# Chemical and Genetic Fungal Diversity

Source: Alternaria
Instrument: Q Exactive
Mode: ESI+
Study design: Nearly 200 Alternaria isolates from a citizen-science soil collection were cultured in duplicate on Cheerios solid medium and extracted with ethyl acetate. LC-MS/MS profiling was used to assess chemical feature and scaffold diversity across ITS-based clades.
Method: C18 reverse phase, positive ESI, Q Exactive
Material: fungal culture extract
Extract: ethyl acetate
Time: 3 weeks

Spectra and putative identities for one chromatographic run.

{"title": 1, "parent_mz": 143.1428, "charge_state": "1+", "rt_seconds": 7, "mz": [69.0699, 83.0854, 116.9716, 55.0545, 73.0284, 125.0959, 97.1011, 102.0913, 83.0490, 97.0647, 71.0496, 81.0698, 79.0541, 57.0701, 117.9797, 125.0596, 107.0853, 55.0182], "h": [9999, 5981, 5663, 5043, 4184, 3730, 3486, 2883, 2741, 2663, 2612, 2447, 2046, 1831, 1798, 1656, 1588, 1411], "annotation": ["C5H9+ (loss of C4H10O)", "C6H11+ (loss of C3H8O)", "", "C4H7+ (loss of C5H12O)", "", "", "C7H13+ (loss of C2H6O)", "", "", "", "C4H7O+ (loss of C5H12)", "C6H9+ (loss of C3H10O)", "", "C4H9+ (loss of C5H10O)", "", "", "", ""]}
Call: Likely formula C9H18O ([M+H]+, ion C9H19O+).

{"title": 2, "parent_mz": 161.0819, "charge_state": "1+", "rt_seconds": 8, "mz": [161.0817, 120.0555, 105.0698, 93.0446, 68.0495, 119.0854, 121.0636, 133.1012, 116.0705, 91.0540, 96.0443, 133.0645, 134.0710, 79.0290, 95.0601, 117.9795, 119.0603, 144.0439], "h": [9999, 7421, 3982, 3852, 2368, 2051, 1875, 1515, 1417, 1405, 1271, 1255, 1162, 1153, 1079, 978, 760, 466], "annotation": ["C8H9N4+ precursor", "C6H6N3+ (loss of C2H3N)", "", "C5H5N2+ (loss of C3H4N2)", "C4H6N+ (loss of C4H3N3)", "", "C6H7N3+•", "", "", "", "", "", "C7H8N3+ (loss of HCN)", "C4H3N2+ (loss of C4H6N2)", "C5H7N2+ (loss of C3H2N2)", "", "C7H7N2+ (loss of CH2N2)", ""]}
Call: Tentative composition C8H9N4+.

{"title": 3, "parent_mz": 258.1099, "charge_state": "1+", "rt_seconds": 18, "mz": [104.1068, 258.1099, 140.0680, 184.0731, 124.9996, 86.0963, 130.0649, 105.1101, 178.0415, 180.0386, 84.0443], "h": [9999, 3225, 1305, 765, 727, 470, 330, 289, 259, 254, 237], "annotation": ["C5H14NO+", "C8H21NO6P+ precursor", "", "C5H15NO4P+ (loss of C3H6O2)", "C2H6O4P+", "C5H12N+", "", "", "", "", ""]}
Call: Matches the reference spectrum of Glycero-3-phosphocholine. Formula C8H20NO6P, ion [M+H]+, structure C[N+](C)(C)CCOP(=O)([O-])OCC(O)CO. Compound class: Glycerophospholipids.

{"title": 4, "parent_mz": 119.0814, "charge_state": "1+", "rt_seconds": 21, "mz": [60.0446, 72.0807, 55.0181, 58.0653, 73.0840, 59.0731, 91.0540, 74.0599, 55.0545, 61.0479, 97.0281], "h": [9999, 2868, 2402, 521, 517, 452, 334, 278, 213, 210, 207], "annotation": ["C2H6NO+ (loss of C2H5NO)", "", "C3H3O+ (loss of CH8N2O)", "C3H8N+ (loss of CH3NO2)", "", "", "", "", "", "", ""]}
Call: Composition C4H11N2O2+; not identified further.

{"title": 5, "parent_mz": 243.0970, "charge_state": "1+", "rt_seconds": 31, "mz": [127.0500, 117.0544, 144.1017, 193.1382, 99.0439, 102.0912, 104.0705, 162.0071, 123.1167, 81.0333, 87.0439, 143.0938, 208.0967, 85.0646, 69.0334, 84.9595, 57.0701, 100.0754], "h": [9999, 1776, 1352, 1070, 1030, 734, 567, 560, 479, 461, 454, 394, 385, 348, 309, 269, 245, 241], "annotation": ["C5H7N2O2+", "C5H9O3+", "C7H14NO2+ (loss of C3HNO3)", "", "C5H7O2+", "C5H12NO+", "C4H10NO2+", "", "C9H15+", "C5H5O+", "C4H7O2+", "", "", "", "", "", "", ""]}
Call: Likely formula C10H14N2O5 ([M+H]+, ion C10H15N2O5+).
Candidates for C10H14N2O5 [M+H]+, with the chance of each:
Thymidine, Cc1cn(C2CC(O)C(CO)O2)c(=O)[nH]c1=O: 0.14
something else: 0.86

{"title": 6, "parent_mz": 292.1392, "charge_state": "1+", "rt_seconds": 32, "mz": [100.0755, 128.0704, 257.0804, 72.0807, 69.0334, 83.0490, 275.0902, 129.0544, 165.0752, 111.0438, 55.0545, 274.1287, 101.0790, 229.0856, 85.0282], "h": [9999, 1835, 1380, 1122, 776, 476, 471, 457, 415, 413, 361, 361, 281, 265, 202], "annotation": ["C5H10NO+", "C6H10NO2+", "", "C4H10N+", "C4H5O+", "C5H7O+", "", "C6H9O3+", "C6H13O5+", "C6H7O2+", "", "", "", "", ""]}
Call: Composition C12H22NO7+; not identified further. Class: Carboxylic acids and derivatives.

{"title": 7, "parent_mz": 279.0945, "charge_state": "1+", "rt_seconds": 44, "mz": [279.0941, 149.0230, 257.0445, 81.0698, 95.0855, 275.0549, 261.0744, 67.0543, 116.0702, 109.1009, 215.1390, 219.0570, 136.0756, 214.9631, 57.0701, 205.0824, 71.0854, 233.0326], "h": [9999, 4880, 2015, 1050, 1020, 1016, 924, 821, 762, 713, 514, 489, 456, 431, 410, 401, 399, 395], "annotation": ["C11H16N2NaO5+ precursor", "C8H5O3+", "", "C6H9+", "C7H11+", "", "", "C5H7+", "C5H10NO2+", "C8H13+", "", "", "C8H10NO+", "", "C4H9+", "", "C5H11+", ""]}
Call: Composition C11H16N2NaO5+; not identified further. This ion alone may not settle the call.

{"title": 8, "parent_mz": 119.0813, "charge_state": "1+", "rt_seconds": 99, "mz": [60.0445, 91.0541, 119.0844, 92.0493, 103.0541, 97.0282, 61.0479], "h": [9999, 2120, 655, 502, 334, 234, 218], "annotation": ["C2H6NO+ (loss of C2H5NO)", "", "", "", "", "", ""]}
Call: Composition C4H11N2O2+; not identified further.

{"title": 9, "parent_mz": 193.0493, "charge_state": "1+", "rt_seconds": 104, "mz": [165.0544, 193.0492, 110.0600, 174.0544, 169.9731, 175.0766, 166.0578, 170.9717, 59.0493, 147.0436, 133.0647, 152.0703, 177.0544, 135.0439, 56.9650, 165.0910, 123.0804, 146.0600], "h": [9999, 4633, 871, 862, 771, 606, 584, 564, 489, 466, 437, 434, 431, 384, 334, 322, 307, 301], "annotation": ["C9H9O3+ (loss of CO)", "C10H9O4+ precursor", "", "", "", "", "", "", "", "C9H7O2+ (loss of CH2O2)", "", "", "", "", "", "", "", ""]}
Call: Composition C10H9O4+; not identified further.

{"title": 10, "parent_mz": 446.1916, "charge_state": "1+", "rt_seconds": 155, "mz": [446.1911, 156.0765, 110.0711, 195.0285, 167.0335, 400.1858, 81.0698, 55.0545, 97.1011, 227.0225, 112.0868, 291.1215, 95.0854, 95.0602, 401.1902, 99.0803, 405.0847, 123.0803], "h": [9999, 2403, 2325, 2320, 1889, 986, 477, 323, 281, 235, 230, 186, 185, 176, 159, 152, 149, 141], "annotation": ["C22H28N3O7+ precursor", "C6H10N3O2+", "C5H8N3+", "C9H7O5+", "C8H7O4+", "C21H26N3O5+ (loss of CH2O2)", "C6H9+", "C4H7+", "C7H13+", "", "C5H10N3+", "C16H19O5+", "C7H11+", "C5H7N2+", "", "C6H11O+", "", "C8H11O+"]}
Call: Likely formula C22H27N3O7 ([M+H]+, ion C22H28N3O7+). Class: Carboxylic acids and derivatives.

{"title": 11, "parent_mz": 246.0793, "charge_state": "1+", "rt_seconds": 161, "mz": [186.0581, 246.0789, 228.0685, 200.0737, 86.0963, 128.1068, 157.0680, 182.0630, 187.0610, 165.0891, 197.0807, 156.1014, 227.1428, 86.0601, 205.0826, 176.9716, 151.0729], "h": [9999, 4968, 4333, 3708, 3095, 913, 769, 513, 316, 305, 269, 259, 256, 253, 227, 223, 221], "annotation": ["C8H12NO2S+ (loss of C2H4O2)", "C10H16NO4S+ precursor", "C10H14NO3S+ (loss of H2O)", "C9H14NO2S+ (loss of CH2O2)", "C5H12N+", "C7H14NO+", "C8H13OS+ (loss of C2H3NO3)", "C9H12NOS+ (loss of CH2O2 + H2O)", "", "", "", "", "", "", "", "", ""]}
Call: Likely formula C10H15NO4S ([M+H]+, ion C10H16NO4S+).

{"title": 12, "parent_mz": 342.1539, "charge_state": "1+", "rt_seconds": 167, "mz": [289.1067, 307.1169, 247.0600, 249.1066, 139.0753, 157.0857, 195.0287, 271.0962, 111.0803, 86.0964, 167.0337, 116.0706, 279.1163, 205.0496, 93.0699, 325.1283, 233.0443, 243.1014], "h": [9999, 3662, 3647, 2732, 2411, 1887, 1501, 1490, 1488, 1477, 1416, 1407, 1254, 1230, 1153, 1143, 1094, 1056], "annotation": ["C16H17O5+ (loss of 2 H2O + NH3)", "C16H19O6+ (loss of H2O + NH3)", "C13H11O5+ (loss of C3H13NO2)", "", "C8H11O2+", "C8H13O3+", "C9H7O5+", "C16H15O4+ (loss of H9NO3)", "C7H11O+", "", "C8H7O4+", "", "", "", "C7H9+", "C16H21O7+ (loss of NH3)", "", "C15H15O3+ (loss of CH9NO4)"]}
Call: Likely formula C16H20O7 ([M+NH4]+, ion C16H24NO7+).

{"title": 13, "parent_mz": 325.1274, "charge_state": "1+", "rt_seconds": 176, "mz": [99.0803, 81.0698, 289.1062, 204.0370, 203.0336, 205.0512, 307.1158, 209.0444, 195.0286, 167.0336, 139.0388, 95.0854, 183.0285, 97.0647, 141.0908, 181.0495, 185.0443, 247.0579], "h": [9999, 5546, 4545, 4531, 3183, 3093, 2876, 2712, 2661, 2485, 2107, 1983, 1959, 1514, 1434, 1422, 1361, 1322], "annotation": ["C6H11O+", "C6H9+", "C16H17O5+ (loss of 2 H2O)", "", "", "", "", "C10H9O5+", "C9H7O5+", "C8H7O4+", "C7H7O3+", "C7H11+", "C8H7O5+", "C6H9O+", "C8H13O2+", "C9H9O4+", "C8H9O5+", ""]}
Call: Likely formula C16H20O7 ([M+H]+, ion C16H21O7+).

{"title": 14, "parent_mz": 196.1330, "charge_state": "1+", "rt_seconds": 179, "mz": [154.1223, 137.0958, 109.0646, 137.0596, 196.1331, 109.1010, 136.1119, 155.1258, 60.0445, 81.0698, 107.0853, 179.1062, 178.0858, 178.1216, 108.0806, 113.9635, 138.0992, 135.1167], "h": [9999, 4423, 2519, 1866, 1296, 715, 568, 559, 557, 487, 380, 366, 299, 281, 255, 251, 245, 237], "annotation": ["C9H16NO+ (loss of C2H2O)", "C9H13O+ (loss of C2H5NO)", "C7H9O+ (loss of C4H9NO)", "C8H9O2+ (loss of C3H9N)", "C11H18NO2+ precursor", "C8H13+ (loss of C3H5NO2)", "C9H14N+ (loss of C2H4O2)", "", "C2H6NO+", "C6H9+", "", "", "", "", "", "", "", ""]}
Call: Composition C11H18NO2+; not identified further.

{"title": 15, "parent_mz": 444.1311, "charge_state": "1+", "rt_seconds": 182, "mz": [427.1047, 291.1221, 123.0802, 259.0630, 95.0854, 273.1117, 193.0493, 428.1074, 195.0286, 169.0494, 81.0698, 292.1254, 167.0336, 409.0944, 123.0440, 151.0387, 205.0491, 141.0910], "h": [9999, 8212, 6684, 5029, 3344, 2298, 2192, 1478, 1400, 1290, 1222, 956, 812, 773, 752, 666, 614, 492], "annotation": ["C19H23O9S+ (loss of NH3)", "C16H19O5+", "C8H11O+", "C11H15O5S+", "C7H11+", "C16H17O4+", "C10H9O4+", "", "C9H7O5+", "C8H9O4+", "C6H9+", "", "C8H7O4+", "C19H21O8S+ (loss of H2O + NH3)", "C7H7O2+", "C8H7O3+", "C11H9O4+", "C8H13O2+"]}
Call: Likely formula C19H22O9S ([M+NH4]+, ion C19H26NO9S+). Class: Macrolides and analogues.

{"title": 16, "parent_mz": 162.0546, "charge_state": "1+", "rt_seconds": 187, "mz": [162.0546, 118.0649, 139.9819, 120.0442, 144.0441, 140.0296, 138.0340, 116.9660, 120.0806, 119.0684, 55.0293, 117.0697, 138.9856, 105.0697, 91.0541, 116.0493, 135.0802, 134.0599], "h": [9999, 3213, 1105, 1000, 674, 254, 243, 239, 197, 176, 160, 142, 134, 114, 112, 99, 88, 81], "annotation": ["C9H8NO2+ precursor", "C8H8N+ (loss of CO2)", "", "C7H6NO+ (loss of C2H2O)", "C9H6NO+ (loss of H2O)", "", "", "", "", "", "", "", "", "", "", "", "", ""]}
Call: Composition C9H8NO2+; not identified further. Class: Indoles and derivatives.
Candidates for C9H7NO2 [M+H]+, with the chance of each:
Indole-3-carboxylic acid, O=C(O)c1c[nH]c2ccccc12: 0.30
something else: 0.70

{"title": 17, "parent_mz": 197.1171, "charge_state": "1+", "rt_seconds": 190, "mz": [197.1169, 113.0595, 137.0596, 137.0959, 179.1063, 109.0646, 83.0490, 81.0698, 153.0907, 141.0544, 69.0335, 109.1010, 151.1115, 133.1010, 71.0491, 107.0854, 95.0490, 181.0856], "h": [9999, 8647, 5576, 4836, 3994, 3488, 3078, 1930, 1721, 1648, 1366, 1251, 1191, 1144, 1088, 970, 904, 895], "annotation": ["C11H17O3+ precursor", "C6H9O2+ (loss of C5H8O)", "C8H9O2+ (loss of C3H8O)", "C9H13O+ (loss of C2H4O2)", "C11H15O2+ (loss of H2O)", "C7H9O+ (loss of C4H8O2)", "C5H7O+", "C6H9+", "C9H13O2+ (loss of C2H4O)", "C7H9O3+ (loss of C4H8)", "C4H5O+", "C8H13+ (loss of C3H4O3)", "C10H15O+ (loss of CH2O2)", "C10H13+ (loss of CH2O2 + H2O)", "C4H7O+", "C8H11+ (loss of C3H6O3)", "C6H7O+", "C10H13O3+ (loss of CH4)"]}
Call: Likely formula C11H16O3 ([M+H]+, ion C11H17O3+).

{"title": 18, "parent_mz": 493.1676, "charge_state": "1+", "rt_seconds": 191, "mz": [493.1672, 331.1146, 249.1066, 332.1180, 72.0807, 233.0419, 431.1978, 313.1046, 463.2253, 261.1067, 205.0806], "h": [9999, 8393, 1000, 759, 639, 560, 535, 501, 296, 191, 186], "annotation": ["C22H30NaO11+ precursor", "C16H20NaO6+", "", "", "", "C10H10NaO5+", "", "C16H18NaO5+", "", "", ""]}
Call: Likely formula C22H30O11 ([M+Na]+, ion C22H30NaO11+).

{"title": 19, "parent_mz": 451.1027, "charge_state": "1+", "rt_seconds": 192, "mz": [313.1040, 363.0865, 314.1075, 364.0898], "h": [9999, 3347, 1106, 370], "annotation": ["C16H18NaO5+", "C16H20NaO6S+ (loss of C3H4O3)", "", ""]}
Call: Likely formula C19H24O9S ([M+Na]+, ion C19H24NaO9S+). Class: Macrolides and analogues. This ion alone may not settle the call.

{"title": 20, "parent_mz": 434.1234, "charge_state": "1+", "rt_seconds": 193, "mz": [434.1233, 313.1039, 389.1022, 314.1074, 144.0087, 373.1073, 123.0802], "h": [9999, 8915, 1022, 1016, 590, 477, 183], "annotation": ["C19H25NNaO7S+ precursor", "C16H18NaO5+", "C18H22NaO6S+ (loss of CH3NO)", "", "", "C18H22NaO5S+ (loss of CH3NO2)", ""]}
Call: Likely formula C19H25NO7S ([M+Na]+, ion C19H25NNaO7S+). Class: Macrolides and analogues.
Candidates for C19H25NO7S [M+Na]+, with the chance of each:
CC1CCCC(SCC(N)C(=O)O)CC(=O)c2c(O)cc(O)cc2CC(=O)O1 (in silico): 0.20
something else: 0.80

{"title": 21, "parent_mz": 408.2010, "charge_state": "1+", "rt_seconds": 193, "mz": [198.1487, 408.2023, 152.1431, 156.1017, 72.0807, 199.1522, 170.1537, 123.0440, 110.0963, 193.0494, 81.0698, 99.0803, 165.0879, 118.0861, 195.0986, 98.0964, 151.0724, 113.0596], "h": [9999, 2445, 1460, 1152, 970, 654, 646, 467, 463, 456, 365, 363, 351, 290, 272, 247, 235, 218], "annotation": ["C11H20NO2+", "C21H30NO7+ precursor", "C10H18N+", "C8H14NO2+", "C4H10N+", "", "C10H20NO+", "C7H7O2+", "C7H12N+", "C10H9O4+", "", "", "", "", "", "", "", ""]}
Call: Tentative composition C21H30NO7+.

{"title": 22, "parent_mz": 403.1493, "charge_state": "1+", "rt_seconds": 194, "mz": [403.1491, 195.0285, 167.0336, 113.0343, 81.0698, 97.1010, 55.0545, 112.0503, 99.0803, 291.1221, 95.0853, 123.0802, 196.0319, 273.1116, 193.0494, 168.0369, 95.0238, 123.0438], "h": [9999, 6996, 5419, 3571, 1134, 942, 912, 716, 680, 654, 512, 426, 408, 335, 322, 309, 305, 249], "annotation": ["C20H23N2O7+ precursor", "C9H7O5+", "C8H7O4+", "C4H5N2O2+", "C6H9+", "C7H13+", "C4H7+", "", "C6H11O+", "C16H19O5+", "C7H11+", "C8H11O+", "", "C16H17O4+", "C10H9O4+", "", "C4H3N2O+", ""]}
Call: Likely formula C20H22N2O7 ([M+H]+, ion C20H23N2O7+).

{"title": 23, "parent_mz": 470.1472, "charge_state": "1+", "rt_seconds": 195, "mz": [123.0802, 291.1222, 95.0854, 167.0337, 195.0286, 193.0492, 411.1152, 195.0986, 81.0698, 113.0417, 173.0627, 323.0940, 130.0497, 273.1117, 165.0880, 169.0493, 141.0909, 88.0392], "h": [9999, 9857, 6816, 5478, 5371, 4917, 4357, 4023, 4013, 3877, 3552, 3269, 3029, 2583, 2549, 2398, 2320, 2196], "annotation": ["C8H11O+", "C16H19O5+", "C7H11+", "C8H7O4+", "C9H7O5+", "C10H9O4+", "", "", "C6H9+", "C6H9S+", "C8H13O2S+", "C16H19O5S+", "C5H8NO3+", "C16H17O4+", "", "C8H9O4+", "C8H13O2+", "C3H6NO2+"]}
Call: Likely formula C21H27NO9S ([M+H]+, ion C21H28NO9S+). Class: Carboxylic acids and derivatives.
Candidates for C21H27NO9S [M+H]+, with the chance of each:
CC(=O)NC(CS(=O)C1CCCC(C)OC(=O)Cc2cc(O)cc(O)c2C(=O)C1)C(=O)O (in silico): 0.21
something else: 0.79

{"title": 24, "parent_mz": 416.1698, "charge_state": "1+", "rt_seconds": 198, "mz": [266.1382, 398.1589, 416.1698, 248.1277, 204.1380, 230.1171, 399.1624, 222.1485, 183.1013, 267.1415, 284.0913, 220.1327, 249.1310, 123.0438, 380.1489, 206.1172, 202.1222, 195.0286], "h": [9999, 7587, 6523, 6337, 2394, 1517, 1318, 1209, 1099, 1061, 1048, 788, 729, 680, 670, 656, 623, 608], "annotation": ["C14H20NO4+", "C22H24NO6+ (loss of H2O)", "C22H26NO7+ precursor", "C14H18NO3+", "C13H18NO+", "C14H16NO2+", "", "C13H20NO2+", "C10H15O3+", "", "C16H14NO4+", "C13H18NO2+", "", "C7H7O2+", "C22H22NO5+ (loss of 2 H2O)", "C12H16NO2+", "C13H16NO+", "C9H7O5+"]}
Call: Likely formula C22H25NO7 ([M+H]+, ion C22H26NO7+).

{"title": 25, "parent_mz": 399.1100, "charge_state": "1+", "rt_seconds": 198, "mz": [291.1222, 123.0802, 95.0854, 193.0493, 195.0285, 167.0336, 81.0698, 169.0493, 273.1117, 123.0439, 205.0491, 81.0334, 99.0803, 151.0388, 292.1257, 141.0909, 177.0543, 339.0265], "h": [9999, 9286, 7778, 4653, 4106, 4023, 3657, 3122, 2885, 2284, 1675, 1623, 1620, 1560, 1462, 1461, 891, 840], "annotation": ["C16H19O5+", "C8H11O+", "C7H11+", "C10H9O4+", "C9H7O5+", "C8H7O4+", "C6H9+", "C8H9O4+", "C16H17O4+", "C7H7O2+", "C11H9O4+", "C5H5O+", "C6H11O+", "C8H7O3+", "", "C8H13O2+", "C10H9O3+", ""]}
Call: Likely formula C18H22O8S ([M+H]+, ion C18H23O8S+). Class: Macrolides and analogues.
Candidates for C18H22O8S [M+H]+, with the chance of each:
CC1CCCC(S(=O)CC(=O)O)CC(=O)c2c(O)cc(O)cc2CC(=O)O1 (in silico): 0.11
CC1CCCC(SC(O)C(=O)O)CC(=O)c2c(O)cc(O)cc2CC(=O)O1 (in silico): 0.04
something else: 0.85

{"title": 26, "parent_mz": 617.2571, "charge_state": "1+", "rt_seconds": 207, "mz": [99.0803, 309.1323, 169.0492, 81.0698, 195.0285, 159.1012, 291.1203, 141.0907, 123.0438, 193.0494, 167.0336, 123.0801, 151.0387, 290.1381, 95.0854, 273.1111, 97.1009, 310.1355], "h": [9999, 4284, 3518, 2688, 2527, 1848, 1587, 1549, 1528, 1472, 1109, 949, 823, 688, 619, 361, 352, 316], "annotation": ["C6H11O+", "C16H21O6+", "C8H9O4+", "C6H9+", "C9H7O5+", "C8H15O3+", "", "C8H13O2+", "C7H7O2+", "C10H9O4+", "C8H7O4+", "C8H11O+", "C8H7O3+", "", "C7H11+", "", "", ""]}
Call: Composition C32H41O12+; not identified further.
Candidates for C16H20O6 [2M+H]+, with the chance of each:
11-Hydroxycurvularin, CC1CCCC(O)CC(=O)c2c(O)cc(O)cc2CC(=O)O1: 0.30
CC1CCCC(O)CC(=O)Cc2cc(O)cc(O)c2C(=O)O1: 0.05
something else: 0.65

{"title": 27, "parent_mz": 463.1018, "charge_state": "1+", "rt_seconds": 208, "mz": [313.1039, 202.1798, 314.1075, 81.0698, 328.1058, 102.0911, 95.0853, 172.9873], "h": [9999, 1006, 927, 363, 294, 222, 218, 203], "annotation": ["C16H18NaO5+", "", "", "", "", "", "", ""]}
Call: Likely formula C20H24O9S ([M+Na]+, ion C20H24NaO9S+). Class: Macrolides and analogues.

{"title": 28, "parent_mz": 417.1645, "charge_state": "1+", "rt_seconds": 208, "mz": [417.1642, 195.0285, 167.0335, 127.0500, 81.0698, 216.1226, 55.0545, 97.1010, 99.0803, 81.0446, 123.1165, 95.0854, 109.0394, 291.1223, 123.0802, 196.0318, 193.0491, 168.0368], "h": [9999, 6943, 5746, 3574, 1445, 1108, 1077, 826, 755, 623, 554, 516, 511, 497, 389, 370, 351, 314], "annotation": ["C21H25N2O7+ precursor", "C9H7O5+", "C8H7O4+", "C5H7N2O2+", "C6H9+", "C10H18NO4+", "C4H7+", "C7H13+", "C6H11O+", "C4H5N2+", "C9H15+", "C7H11+", "C5H5N2O+", "C16H19O5+", "C8H11O+", "", "C10H9O4+", ""]}
Call: Likely formula C21H24N2O7 ([M+H]+, ion C21H25N2O7+).

{"title": 29, "parent_mz": 350.1590, "charge_state": "1+", "rt_seconds": 210, "mz": [123.0802, 140.1067, 169.0492, 98.0962, 95.0853, 141.0907, 81.0697, 350.1592, 123.0438, 182.1172, 291.1220, 193.0492, 273.1115, 60.0445, 99.0802, 195.0284, 167.0335, 308.1485], "h": [9999, 7675, 6742, 6718, 4914, 4577, 4218, 3833, 3632, 2898, 2827, 2517, 1870, 1726, 1518, 1155, 1066, 893], "annotation": ["C8H11O+", "C8H14NO+", "C8H9O4+", "C6H12N+", "C7H11+", "C8H13O2+", "C6H9+", "C18H24NO6+ precursor", "C7H7O2+", "C10H16NO2+", "C16H19O5+ (loss of C2H5NO)", "C10H9O4+", "C16H17O4+ (loss of C2H7NO2)", "C2H6NO+", "C6H11O+", "C9H7O5+", "C8H7O4+", "C16H22NO5+ (loss of C2H2O)"]}
Call: Composition C18H24NO6+; not identified further.
